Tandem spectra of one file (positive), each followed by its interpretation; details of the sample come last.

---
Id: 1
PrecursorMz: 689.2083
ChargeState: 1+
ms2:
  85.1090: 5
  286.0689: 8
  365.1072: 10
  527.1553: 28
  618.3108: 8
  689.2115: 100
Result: Unassigned. RT 0.6 min.

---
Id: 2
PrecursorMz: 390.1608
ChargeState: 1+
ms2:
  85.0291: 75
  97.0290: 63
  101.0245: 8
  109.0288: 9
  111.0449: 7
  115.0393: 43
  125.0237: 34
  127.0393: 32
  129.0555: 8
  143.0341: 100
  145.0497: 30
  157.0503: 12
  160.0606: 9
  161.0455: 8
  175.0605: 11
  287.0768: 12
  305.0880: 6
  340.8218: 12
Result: Ion C13H28NO12+, likely [M+NH4]+ of C13H24O12; structure open. Likely class: Organooxygen compounds. (p = 0.99). RT 0.6 min.
Peak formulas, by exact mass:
  m/z 305.0880 C12H17O9+ (loss of CH11NO3)
  m/z 287.0768 C12H15O8+ (loss of CH13NO4)
  m/z 175.0605 C7H11O5+
  m/z 161.0455 C6H9O5+
  m/z 160.0606 C6H10NO4+
  m/z 157.0503 C7H9O4+
  m/z 145.0497 C6H9O4+
  m/z 143.0341 C6H7O4+
  m/z 129.0555 C6H9O3+
  m/z 127.0393 C6H7O3+
  m/z 125.0237 C6H5O3+
  m/z 115.0393 C5H7O3+
  m/z 111.0449 C6H7O2+
  m/z 109.0288 C6H5O2+
  m/z 101.0245 C4H5O3+
  m/z 97.0290 C5H5O2+
  m/z 85.0291 C4H5O2+

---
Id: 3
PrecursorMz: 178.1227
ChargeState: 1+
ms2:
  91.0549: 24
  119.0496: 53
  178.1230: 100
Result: Ion formula C11H16NO+; adduct and structure open. (p = 0.99). RT 0.6 min.
Candidates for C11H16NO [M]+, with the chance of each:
  0.38 (2-formylphenyl)methyl-trimethylazanium, C[N+](C)(C)Cc1ccccc1C=O
  0.25 (4-formylphenyl)methyl-trimethylazanium, C[N+](C)(C)Cc1ccc(C=O)cc1
  0.05 trimethyl-(2-oxo-1-phenylethyl)azanium, C[N+](C)(C)C(C=O)c1ccccc1
  0.05 trimethyl(phenacyl)azanium, C[N+](C)(C)CC(=O)c1ccccc1
  0.27 other
Peak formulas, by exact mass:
  m/z 178.1230 C11H16NO+ (precursor)
  m/z 119.0496 C8H7O+ (loss of C3H9N)
  m/z 91.0549 C7H7+ (loss of C4H9NO)

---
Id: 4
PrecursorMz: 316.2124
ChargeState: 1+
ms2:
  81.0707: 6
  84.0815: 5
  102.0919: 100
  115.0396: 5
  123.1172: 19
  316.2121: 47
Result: Ion C16H30NO5+, likely [M+H]+ of C16H29NO5; structure open. (p = 0.91). RT 2.6 min.
Candidates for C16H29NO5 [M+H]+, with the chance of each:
  0.11 COC(=O)CCC(=O)OCCN1C(C)(C)CC(O)CC1(C)C
  0.03 CC1(C)CC(OC(=O)CCCC(=O)O)CC(C)(C)N1CCO (in silico)
  0.03 COC(=O)CCC(=O)OC1CC(C)(C)N(CCO)C(C)(C)C1 (in silico)
  0.83 other
Peak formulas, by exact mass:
  m/z 316.2121 C16H30NO5+ (precursor)
  m/z 123.1172 C9H15+ (loss of C7H15NO5)
  m/z 115.0396 C5H7O3+
  m/z 102.0919 C5H12NO+
  m/z 84.0815 C5H10N+
  m/z 81.0707 C6H9+

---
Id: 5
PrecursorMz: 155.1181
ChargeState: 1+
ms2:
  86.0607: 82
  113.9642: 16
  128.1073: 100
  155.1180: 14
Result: Ion C8H15N2O+, likely [M+H]+ of C8H14N2O; structure open. (p = 0.90). RT 3.1 min.
Candidates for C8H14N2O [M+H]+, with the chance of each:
  0.14 4-propan-2-ylmorpholine-3-carbonitrile, CC(C)N1CCOCC1C#N
  0.03 2-methyl-2-morpholin-4-ylpropanenitrile, CC(C)(C#N)N1CCOCC1
  0.83 other
Peak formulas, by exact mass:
  m/z 155.1180 C8H15N2O+ (precursor)
  m/z 128.1073 C7H14NO+ (loss of HCN)
  m/z 86.0607 C4H8NO+ (loss of C4H7N)

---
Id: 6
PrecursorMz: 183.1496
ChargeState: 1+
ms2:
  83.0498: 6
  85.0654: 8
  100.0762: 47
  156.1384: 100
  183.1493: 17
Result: Ion formula C10H19N2O+; adduct and structure open. (p = 1.00). RT 4.0 min.
Peak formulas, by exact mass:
  m/z 183.1493 C10H19N2O+ (precursor)
  m/z 156.1384 C9H18NO+ (loss of HCN)
  m/z 100.0762 C5H10NO+ (loss of C5H9N)
  m/z 85.0654 C5H9O+ (loss of C5H10N2)
  m/z 83.0498 C5H7O+ (loss of C5H12N2)

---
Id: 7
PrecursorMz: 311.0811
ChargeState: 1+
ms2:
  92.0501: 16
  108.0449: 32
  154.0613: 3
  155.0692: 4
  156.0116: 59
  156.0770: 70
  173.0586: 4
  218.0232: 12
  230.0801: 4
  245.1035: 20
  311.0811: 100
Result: [M+H]+ of Sulfadimethoxine (C12H14N4O4S); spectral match. COc1cc(NS(=O)(=O)c2ccc(N)cc2)nc(OC)n1. RT 4.0 min.
Peak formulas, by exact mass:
  m/z 311.0811 C12H15N4O4S+ (precursor)
  m/z 245.1035 C12H13N4O2+ (loss of H2O2S)
  m/z 218.0232 C6H8N3O4S+ (piece *S(=O)(=O)Nc1cc(OC)nc(OC)n1)
  m/z 156.0770 C6H10N3O2+ (piece *Nc1cc(OC)nc(OC)n1)
  m/z 156.0116 C6H6NO2S+ (piece *S(=O)(=O)c1ccc(N)cc1)
  m/z 154.0613 C6H8N3O2+ (piece *Nc1cc(OC)nc(OC)n1)
  m/z 108.0449 C6H6NO+
  m/z 92.0501 C6H6N+ (piece *c1ccc(N)cc1)

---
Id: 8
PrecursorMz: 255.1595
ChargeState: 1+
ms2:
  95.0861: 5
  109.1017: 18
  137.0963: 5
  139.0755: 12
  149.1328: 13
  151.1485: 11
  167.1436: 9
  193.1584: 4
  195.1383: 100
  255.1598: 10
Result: Ion formula C14H23O4+; adduct and structure open. (p = 0.99). RT 4.8 min.
Peak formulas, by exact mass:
  m/z 255.1598 C14H23O4+ (precursor)
  m/z 195.1383 C12H19O2+ (loss of C2H4O2)
  m/z 167.1436 C11H19O+ (loss of C3H4O3)
  m/z 151.1485 C11H19+ (loss of C3H4O4)
  m/z 149.1328 C11H17+ (loss of C3H6O4)
  m/z 139.0755 C8H11O2+ (loss of C6H12O2)
  m/z 137.0963 C9H13O+ (loss of C5H10O3)
  m/z 109.1017 C8H13+ (loss of C6H10O4)
  m/z 95.0861 C7H11+ (loss of C7H12O4)

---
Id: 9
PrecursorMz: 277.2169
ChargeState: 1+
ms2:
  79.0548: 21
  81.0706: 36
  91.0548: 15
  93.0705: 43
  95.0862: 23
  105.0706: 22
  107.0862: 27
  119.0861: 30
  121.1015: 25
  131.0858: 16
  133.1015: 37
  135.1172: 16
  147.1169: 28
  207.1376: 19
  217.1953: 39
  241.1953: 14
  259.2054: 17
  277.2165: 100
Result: Ion formula C18H29O2+; adduct and structure open. Likely class: Fatty Acyls. (p = 1.00). RT 4.9 min.
Peak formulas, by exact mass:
  m/z 277.2165 C18H29O2+ (precursor)
  m/z 241.1953 C18H25+ (loss of 2 H2O)
  m/z 217.1953 C16H25+ (loss of C2H4O2)
  m/z 147.1169 C11H15+ (loss of C7H14O2)
  m/z 135.1172 C10H15+ (loss of C8H14O2)
  m/z 133.1015 C10H13+ (loss of C8H16O2)
  m/z 131.0858 C10H11+ (loss of C8H18O2)
  m/z 121.1015 C9H13+ (loss of C9H16O2)
  m/z 119.0861 C9H11+ (loss of C9H18O2)
  m/z 107.0862 C8H11+ (loss of C10H18O2)
  m/z 105.0706 C8H9+ (loss of C10H20O2)
  m/z 95.0862 C7H11+ (loss of C11H18O2)
  m/z 93.0705 C7H9+ (loss of C11H20O2)
  m/z 91.0548 C7H7+ (loss of C11H22O2)
  m/z 81.0706 C6H9+ (loss of C12H20O2)
  m/z 79.0548 C6H7+ (loss of C12H22O2)

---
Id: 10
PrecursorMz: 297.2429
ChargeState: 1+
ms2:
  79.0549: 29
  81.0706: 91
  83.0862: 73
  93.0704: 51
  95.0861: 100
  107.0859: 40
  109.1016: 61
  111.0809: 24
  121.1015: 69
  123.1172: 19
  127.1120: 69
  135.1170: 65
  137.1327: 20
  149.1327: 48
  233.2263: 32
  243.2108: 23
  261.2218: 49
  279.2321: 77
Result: Ion formula C18H33O3+; adduct and structure open. (p = 1.00). RT 5.0 min.
Peak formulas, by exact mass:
  m/z 261.2218 C18H29O+ (loss of 2 H2O)
  m/z 243.2108 C18H27+ (loss of 3 H2O)
  m/z 149.1327 C11H17+ (loss of C7H16O3)
  m/z 137.1327 C10H17+ (loss of C8H16O3)
  m/z 135.1170 C10H15+ (loss of C8H18O3)
  m/z 127.1120 C8H15O+ (loss of C10H18O2)
  m/z 123.1172 C9H15+ (loss of C9H18O3)
  m/z 121.1015 C9H13+ (loss of C9H20O3)
  m/z 111.0809 C7H11O+ (loss of C11H22O2)
  m/z 109.1016 C8H13+ (loss of C10H20O3)
  m/z 107.0859 C8H11+ (loss of C10H22O3)
  m/z 95.0861 C7H11+
  m/z 93.0704 C7H9+
  m/z 83.0862 C6H11+
  m/z 81.0706 C6H9+
  m/z 79.0549 C6H7+

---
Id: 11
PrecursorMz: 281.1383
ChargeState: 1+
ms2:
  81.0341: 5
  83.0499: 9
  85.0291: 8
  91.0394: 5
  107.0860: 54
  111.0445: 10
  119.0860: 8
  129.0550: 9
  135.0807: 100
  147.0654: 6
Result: Ion formula C15H21O5+; adduct and structure open. (p = 0.99). RT 5.3 min.
Candidates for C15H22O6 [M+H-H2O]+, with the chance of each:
  0.09 Cc1ccc(C2OC(CO)C(O)C(C(O)CO)O2)cc1C
  0.05 Cc1ccc(C2OCC(O)C(C(O)C(O)CO)O2)c(C)c1
  0.86 other
Peak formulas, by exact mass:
  m/z 147.0654 C6H11O4+ (loss of C9H10O)
  m/z 135.0807 C9H11O+ (loss of C6H10O4)
  m/z 129.0550 C6H9O3+ (loss of C9H12O2)
  m/z 119.0860 C9H11+ (loss of C6H10O5)
  m/z 111.0445 C6H7O2+ (loss of C9H14O3)
  m/z 107.0860 C8H11+ (loss of C7H10O5)
  m/z 91.0394 C3H7O3+ (loss of C12H14O2)
  m/z 85.0291 C4H5O2+ (loss of C11H16O3)
  m/z 83.0499 C5H7O+ (loss of C10H14O4)
  m/z 81.0341 C5H5O+

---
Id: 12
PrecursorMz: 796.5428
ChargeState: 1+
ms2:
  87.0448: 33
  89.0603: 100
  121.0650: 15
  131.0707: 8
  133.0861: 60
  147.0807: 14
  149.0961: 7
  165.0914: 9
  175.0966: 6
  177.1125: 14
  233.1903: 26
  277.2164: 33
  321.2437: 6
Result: Ion C40H78NO14+, likely [M+NH4]+ of C40H74O14; structure open. Likely class: Benzene and substituted derivatives. (p = 0.96). RT 6.0 min.
Candidates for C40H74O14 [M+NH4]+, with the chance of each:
  0.48 Triton X-100.13, CC(C)(C)CC(C)(C)c1ccc(OCCOCCOCCOCCOCCOCCOCCOCCOCCOCCOCCOCCOCCO)cc1
  0.15 CCCCCCCCc1ccc(OCCOCCOCCOCCOCCOCCOCCOCCOCCOCCOCCOCCOCCO)cc1
  0.37 other
Peak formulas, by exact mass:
  m/z 321.2437 C20H33O3+
  m/z 233.1903 C16H25O+
  m/z 177.1125 C8H17O4+
  m/z 175.0966 C8H15O4+
  m/z 165.0914 C10H13O2+
  m/z 149.0961 C10H13O+
  m/z 147.0807 C10H11O+
  m/z 133.0861 C6H13O3+
  m/z 131.0707 C6H11O3+
  m/z 121.0650 C8H9O+
  m/z 89.0603 C4H9O2+
  m/z 87.0448 C4H7O2+

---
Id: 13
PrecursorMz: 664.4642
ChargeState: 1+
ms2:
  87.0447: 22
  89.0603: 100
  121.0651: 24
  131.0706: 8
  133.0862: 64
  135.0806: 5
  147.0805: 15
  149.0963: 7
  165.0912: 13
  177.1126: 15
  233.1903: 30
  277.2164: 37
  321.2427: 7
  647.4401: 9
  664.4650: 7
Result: Ion C34H66NO11+, likely [M+NH4]+ of C34H62O11; structure open. (p = 0.98). RT 6.1 min.
Candidates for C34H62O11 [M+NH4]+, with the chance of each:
  0.48 Oxtoxynol-10, CC(C)(C)CC(C)(C)c1ccc(OCCOCCOCCOCCOCCOCCOCCOCCOCCOCCO)cc1
  0.10 CCCCCCCCc1ccc(OCCOCCOCCOCCOCCOCCOCCOCCOCCOCCO)cc1
  0.42 other
Peak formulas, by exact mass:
  m/z 664.4650 C34H66NO11+ (precursor)
  m/z 647.4401 C34H63O11+ (loss of NH3)
  m/z 233.1903 C16H25O+
  m/z 177.1126 C8H17O4+
  m/z 165.0912 C10H13O2+
  m/z 149.0963 C10H13O+
  m/z 147.0805 C10H11O+
  m/z 135.0806 C9H11O+
  m/z 133.0862 C6H13O3+
  m/z 131.0706 C6H11O3+
  m/z 121.0651 C8H9O+
  m/z 89.0603 C4H9O2+
  m/z 87.0447 C4H7O2+

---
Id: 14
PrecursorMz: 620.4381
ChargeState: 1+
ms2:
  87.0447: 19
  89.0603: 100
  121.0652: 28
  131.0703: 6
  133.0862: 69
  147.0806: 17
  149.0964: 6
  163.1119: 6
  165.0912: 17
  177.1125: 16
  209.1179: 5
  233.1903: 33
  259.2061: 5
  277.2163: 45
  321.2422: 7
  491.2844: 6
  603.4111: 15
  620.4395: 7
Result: Ion C32H62NO10+, likely [M+NH4]+ of C32H58O10; structure open. (p = 0.98). RT 6.1 min.
Candidates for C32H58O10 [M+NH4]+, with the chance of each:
  0.48 Igepal CA, CC(C)(C)CC(C)(C)c1ccc(OCCOCCOCCOCCOCCOCCOCCOCCOCCO)cc1
  0.10 CCCCCCCCc1ccc(OCCOCCOCCOCCOCCOCCOCCOCCOCCO)cc1
  0.42 other
Peak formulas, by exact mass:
  m/z 620.4395 C32H62NO10+ (precursor)
  m/z 603.4111 C32H59O10+ (loss of NH3)
  m/z 259.2061 C18H27O+
  m/z 233.1903 C16H25O+
  m/z 209.1179 C12H17O3+
  m/z 177.1125 C8H17O4+
  m/z 165.0912 C10H13O2+
  m/z 163.1119 C11H15O+
  m/z 149.0964 C10H13O+
  m/z 147.0806 C10H11O+
  m/z 133.0862 C6H13O3+
  m/z 131.0703 C6H11O3+
  m/z 121.0652 C8H9O+
  m/z 89.0603 C4H9O2+
  m/z 87.0447 C4H7O2+

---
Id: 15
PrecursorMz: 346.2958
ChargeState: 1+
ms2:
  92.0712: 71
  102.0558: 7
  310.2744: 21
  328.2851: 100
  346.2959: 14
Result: Ion C19H40NO4+, likely [M+H]+ of C19H39NO4; structure open. (p = 1.00). RT 6.2 min.
Candidates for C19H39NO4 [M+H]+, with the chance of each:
  0.14 CCCCCCCCCCCCCCC(O)C(=O)NC(CO)CO (in silico)
  0.86 other
Peak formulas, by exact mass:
  m/z 346.2959 C19H40NO4+ (precursor)
  m/z 328.2851 C19H38NO3+ (loss of H2O)
  m/z 310.2744 C19H36NO2+ (loss of 2 H2O)
  m/z 102.0558 C4H8NO2+
  m/z 92.0712 C3H10NO2+

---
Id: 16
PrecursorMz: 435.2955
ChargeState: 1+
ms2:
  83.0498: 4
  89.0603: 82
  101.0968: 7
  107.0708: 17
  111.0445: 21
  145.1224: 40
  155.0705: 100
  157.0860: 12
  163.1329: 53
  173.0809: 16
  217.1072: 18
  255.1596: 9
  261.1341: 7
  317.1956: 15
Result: [M+H]+ of Bis[2-(2-butoxyethoxy)ethyl] hexandioate (C22H42O8); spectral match. CCCCOCCOCCOC(=O)CCCCC(=O)OCCOCCOCCCC. RT 6.2 min.
Peak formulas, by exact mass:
  m/z 261.1341 C12H21O6+ (loss of C10H22O2)
  m/z 217.1072 C10H17O5+
  m/z 173.0809 C8H13O4+
  m/z 163.1329 C8H19O3+ (piece *OCCOCCOCCCC)
  m/z 157.0860 C8H13O3+
  m/z 155.0705 C8H11O3+
  m/z 145.1224 C8H17O2+ (piece *CCOCCOCCCC)
  m/z 111.0445 C6H7O2+
  m/z 107.0708 C4H11O3+
  m/z 101.0968 C6H13O+ (piece *CCOCCCC)
  m/z 89.0603 C4H9O2+
  m/z 83.0498 C5H7O+

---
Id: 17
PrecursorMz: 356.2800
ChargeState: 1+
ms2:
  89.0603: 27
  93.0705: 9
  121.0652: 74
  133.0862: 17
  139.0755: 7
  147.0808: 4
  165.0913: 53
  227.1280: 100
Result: Ion formula C20H38NO4+; adduct and structure open. Likely class: Benzene and substituted derivatives. (p = 1.00). RT 6.3 min.
Peak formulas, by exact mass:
  m/z 227.1280 C12H19O4+ (loss of C8H19N)
  m/z 165.0913 C10H13O2+ (loss of C10H25NO2)
  m/z 147.0808 C10H11O+
  m/z 139.0755 C8H11O2+
  m/z 121.0652 C8H9O+
  m/z 93.0705 C7H9+

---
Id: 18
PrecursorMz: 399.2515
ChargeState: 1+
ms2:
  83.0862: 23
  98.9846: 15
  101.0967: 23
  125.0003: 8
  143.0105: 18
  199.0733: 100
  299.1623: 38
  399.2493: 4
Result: Neutral formula C18H39O7P ([M+H]+); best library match Tri(butoxyethyl)phosphate, SMILES CCCCOCCOP(=O)(OCCOCCCC)OCCOCCCC. Belongs to Organic acids and derivatives / Organic phosphoric acids and derivatives. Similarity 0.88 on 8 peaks. RT 6.4 min.
Peak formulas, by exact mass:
  m/z 399.2493 C18H40O7P+ (precursor)
  m/z 299.1623 C12H28O6P+ (piece *OP(=O)(OCCOCCCC)OCCOCCCC)
  m/z 199.0733 C6H16O5P+
  m/z 143.0105 C2H8O5P+
  m/z 125.0003 C2H6O4P+
  m/z 101.0967 C6H13O+ (piece *CCOCCCC)
  m/z 98.9846 H4O4P+
  m/z 83.0862 C6H11+

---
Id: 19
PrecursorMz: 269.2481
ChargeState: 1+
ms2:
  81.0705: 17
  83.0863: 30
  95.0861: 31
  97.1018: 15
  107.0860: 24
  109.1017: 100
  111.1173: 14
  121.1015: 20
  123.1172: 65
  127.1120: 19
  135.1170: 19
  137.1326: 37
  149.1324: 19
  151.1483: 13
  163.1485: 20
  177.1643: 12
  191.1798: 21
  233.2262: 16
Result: Ion C17H33O2+, likely [M+H]+ of C17H32O2; structure open. (p = 0.83). RT 6.6 min.
Peak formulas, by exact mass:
  m/z 191.1798 C14H23+ (loss of C3H10O2)
  m/z 151.1483 C11H19+ (loss of C6H14O2)
  m/z 137.1326 C10H17+ (loss of C7H16O2)
  m/z 135.1170 C10H15+ (loss of C7H18O2)
  m/z 127.1120 C8H15O+ (loss of C9H18O)
  m/z 123.1172 C9H15+ (loss of C8H18O2)
  m/z 121.1015 C9H13+ (loss of C8H20O2)
  m/z 111.1173 C8H15+ (loss of C9H18O2)
  m/z 109.1017 C8H13+ (loss of C9H20O2)
  m/z 107.0860 C8H11+ (loss of C9H22O2)
  m/z 97.1018 C7H13+ (loss of C10H20O2)
  m/z 95.0861 C7H11+ (loss of C10H22O2)
  m/z 83.0863 C6H11+ (loss of C11H22O2)
  m/z 81.0705 C6H9+ (loss of C11H24O2)

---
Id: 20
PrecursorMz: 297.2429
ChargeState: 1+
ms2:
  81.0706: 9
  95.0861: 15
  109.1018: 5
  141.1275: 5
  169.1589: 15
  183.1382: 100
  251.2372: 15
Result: Ion formula C18H33O3+; adduct and structure open. (p = 0.99). RT 6.9 min.
Peak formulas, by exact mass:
  m/z 251.2372 C17H31O+ (loss of CH2O2)
  m/z 183.1382 C11H19O2+ (loss of C7H14O)
  m/z 169.1589 C11H21O+ (loss of C7H12O2)
  m/z 141.1275 C9H17O+ (loss of C9H16O2)
  m/z 109.1018 C8H13+ (loss of C10H20O3)
  m/z 95.0861 C7H11+
  m/z 81.0706 C6H9+

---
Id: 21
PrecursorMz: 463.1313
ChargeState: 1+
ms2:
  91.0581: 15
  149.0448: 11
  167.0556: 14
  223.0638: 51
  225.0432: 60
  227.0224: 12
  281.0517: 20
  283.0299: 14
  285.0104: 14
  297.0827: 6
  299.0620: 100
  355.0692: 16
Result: C23H25F3N2O5S, [M+H-2H2O]+, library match (level 2). SMILES CC1CN(c2ccc(OC(F)(F)F)cc2)CC(C)N1S(=O)(=O)c1cccc2c1CC(C(=O)O)C2. RT 7.8 min.
Peak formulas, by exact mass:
  m/z 355.0692 C19H14FNO3S+•
  m/z 299.0620 C16H13NO3S+•
  m/z 297.0827 C20H10FN2+ (loss of C3H12F2O3S)
  m/z 281.0517 C16H11NO2S+•
  m/z 149.0448 C6H10FOS+
  m/z 91.0581 C4H11S+

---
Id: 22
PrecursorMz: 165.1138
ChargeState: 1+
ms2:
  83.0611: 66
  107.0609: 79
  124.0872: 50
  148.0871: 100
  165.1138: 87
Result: Ion formula C8H13N4+; adduct and structure open. (p = 1.00). RT 9.4 min.
Peak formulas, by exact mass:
  m/z 165.1138 C8H13N4+ (precursor)
  m/z 148.0871 C8H10N3+ (loss of NH3)
  m/z 124.0872 C6H10N3+ (loss of C2H3N)
  m/z 107.0609 C6H7N2+ (loss of C2H6N2)
  m/z 83.0611 C4H7N2+ (loss of C4H6N2)

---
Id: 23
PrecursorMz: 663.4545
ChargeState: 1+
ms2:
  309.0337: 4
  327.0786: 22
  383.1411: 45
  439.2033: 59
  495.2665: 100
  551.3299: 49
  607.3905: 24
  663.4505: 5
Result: Level 2: Tris(2,4-di-tert-butylphenyl)phosphate | C42H63O4P | [M+H]+ | C(C)(C)(C)c1ccc(OP(=O)(Oc2ccc(C(C)(C)C)cc2C(C)(C)C)Oc2ccc(C(C)(C)C)cc2C(C)(C)C)c(C(C)(C)C)c1. Compound class: Organic phosphoric acids and derivatives. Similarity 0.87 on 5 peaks. RT 10.3 min.
Peak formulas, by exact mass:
  m/z 663.4505 C42H64O4P+ (precursor)
  m/z 551.3299 C34H48O4P+ (loss of C8H16)
  m/z 495.2665 C30H40O4P+ (loss of C12H24)
  m/z 383.1411 C22H24O4P+

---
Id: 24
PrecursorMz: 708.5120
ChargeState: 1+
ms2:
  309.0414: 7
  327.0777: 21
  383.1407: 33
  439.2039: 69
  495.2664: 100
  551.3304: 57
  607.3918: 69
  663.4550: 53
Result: Unassigned. RT 10.4 min.

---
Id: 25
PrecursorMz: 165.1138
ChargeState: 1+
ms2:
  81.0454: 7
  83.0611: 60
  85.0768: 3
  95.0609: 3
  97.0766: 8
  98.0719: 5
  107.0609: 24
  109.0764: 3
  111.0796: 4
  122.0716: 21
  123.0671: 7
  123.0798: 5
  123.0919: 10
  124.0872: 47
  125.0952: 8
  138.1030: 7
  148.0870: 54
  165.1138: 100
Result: Ion formula C8H13N4+; adduct and structure open. (p = 1.00). RT 10.5 min.
Peak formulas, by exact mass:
  m/z 165.1138 C8H13N4+ (precursor)
  m/z 148.0870 C8H10N3+ (loss of NH3)
  m/z 138.1030 C7H12N3+ (loss of HCN)
  m/z 124.0872 C6H10N3+ (loss of C2H3N)
  m/z 123.0919 C7H11N2+ (loss of CH2N2)
  m/z 123.0671 C5H7N4+ (loss of C3H6)
  m/z 122.0716 C6H8N3+ (loss of C2H5N)
  m/z 109.0764 C6H9N2+ (loss of C2H4N2)
  m/z 107.0609 C6H7N2+ (loss of C2H6N2)
  m/z 98.0719 C4H8N3+ (loss of C4H5N)
  m/z 97.0766 C5H9N2+ (loss of C3H4N2)
  m/z 95.0609 C5H7N2+ (loss of C3H6N2)
  m/z 85.0768 C4H9N2+ (loss of C4H4N2)
  m/z 83.0611 C4H7N2+ (loss of C4H6N2)
  m/z 81.0454 C4H5N2+ (loss of C4H8N2)

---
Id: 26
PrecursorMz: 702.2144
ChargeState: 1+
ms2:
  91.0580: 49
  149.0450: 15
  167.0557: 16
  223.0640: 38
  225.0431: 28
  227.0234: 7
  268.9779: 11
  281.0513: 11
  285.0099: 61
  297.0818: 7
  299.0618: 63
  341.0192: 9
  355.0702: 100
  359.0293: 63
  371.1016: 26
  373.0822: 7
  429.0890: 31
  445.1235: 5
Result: No confident match or formula. RT 10.7 min.

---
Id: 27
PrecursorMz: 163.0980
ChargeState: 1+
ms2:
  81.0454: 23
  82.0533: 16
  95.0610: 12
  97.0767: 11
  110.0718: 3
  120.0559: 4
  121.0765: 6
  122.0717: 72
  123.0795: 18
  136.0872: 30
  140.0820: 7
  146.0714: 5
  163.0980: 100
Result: Ion formula C8H11N4+; adduct and structure open. (p = 1.00). RT 10.7 min.
Peak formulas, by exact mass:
  m/z 163.0980 C8H11N4+ (precursor)
  m/z 146.0714 C8H8N3+ (loss of NH3)
  m/z 136.0872 C7H10N3+ (loss of HCN)
  m/z 123.0795 C6H9N3+•
  m/z 122.0717 C6H8N3+ (loss of C2H3N)
  m/z 121.0765 C7H9N2+ (loss of CH2N2)
  m/z 120.0559 C6H6N3+ (loss of C2H5N)
  m/z 110.0718 C5H8N3+ (loss of C3H3N)
  m/z 97.0767 C5H9N2+ (loss of C3H2N2)
  m/z 95.0610 C5H7N2+ (loss of C3H4N2)
  m/z 81.0454 C4H5N2+ (loss of C4H6N2)

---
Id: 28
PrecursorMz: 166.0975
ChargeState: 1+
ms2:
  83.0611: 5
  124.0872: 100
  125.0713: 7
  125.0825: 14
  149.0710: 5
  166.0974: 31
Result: Ion C8H12N3O+, likely [M+H]+ of C8H11N3O; structure open. (p = 0.88). RT 10.8 min.
Candidates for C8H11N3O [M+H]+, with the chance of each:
  0.09 N-(2,5-dimethylpyrimidin-4-yl)acetamide, CC(=O)Nc1nc(C)ncc1C (in silico)
  0.04 CC(=O)Nc1cnc(C)nc1C (in silico)
  0.04 CC(=O)Nc1nc(C)cnc1C (in silico)
  0.83 other
Peak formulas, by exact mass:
  m/z 166.0974 C8H12N3O+ (precursor)
  m/z 149.0710 C8H9N2O+ (loss of NH3)
  m/z 125.0713 C6H9N2O+ (loss of C2H3N)
  m/z 124.0872 C6H10N3+ (loss of C2H2O)
  m/z 83.0611 C4H7N2+ (loss of C4H5NO)

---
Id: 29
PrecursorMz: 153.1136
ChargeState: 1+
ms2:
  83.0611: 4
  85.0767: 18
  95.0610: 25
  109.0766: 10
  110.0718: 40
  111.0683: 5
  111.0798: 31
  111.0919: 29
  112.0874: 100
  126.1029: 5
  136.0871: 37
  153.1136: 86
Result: Ion formula C7H13N4+; adduct and structure open. (p = 1.00). RT 10.8 min.
Peak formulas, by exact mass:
  m/z 153.1136 C7H13N4+ (precursor)
  m/z 136.0871 C7H10N3+ (loss of NH3)
  m/z 126.1029 C6H12N3+ (loss of HCN)
  m/z 112.0874 C5H10N3+ (loss of C2H3N)
  m/z 111.0919 C6H11N2+ (loss of CH2N2)
  m/z 110.0718 C5H8N3+ (loss of C2H5N)
  m/z 109.0766 C6H9N2+ (loss of CH4N2)
  m/z 95.0610 C5H7N2+ (loss of C2H6N2)
  m/z 85.0767 C4H9N2+ (loss of C3H4N2)
  m/z 83.0611 C4H7N2+ (loss of C3H6N2)

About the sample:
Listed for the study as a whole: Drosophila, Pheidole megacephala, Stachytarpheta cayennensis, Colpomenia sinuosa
MS platform: Q Exactive
Method: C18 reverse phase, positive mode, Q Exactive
Latitude and longitude as deposited: 21.63 N, 158.04 W
Extract: methanol-water (7:3)
Title: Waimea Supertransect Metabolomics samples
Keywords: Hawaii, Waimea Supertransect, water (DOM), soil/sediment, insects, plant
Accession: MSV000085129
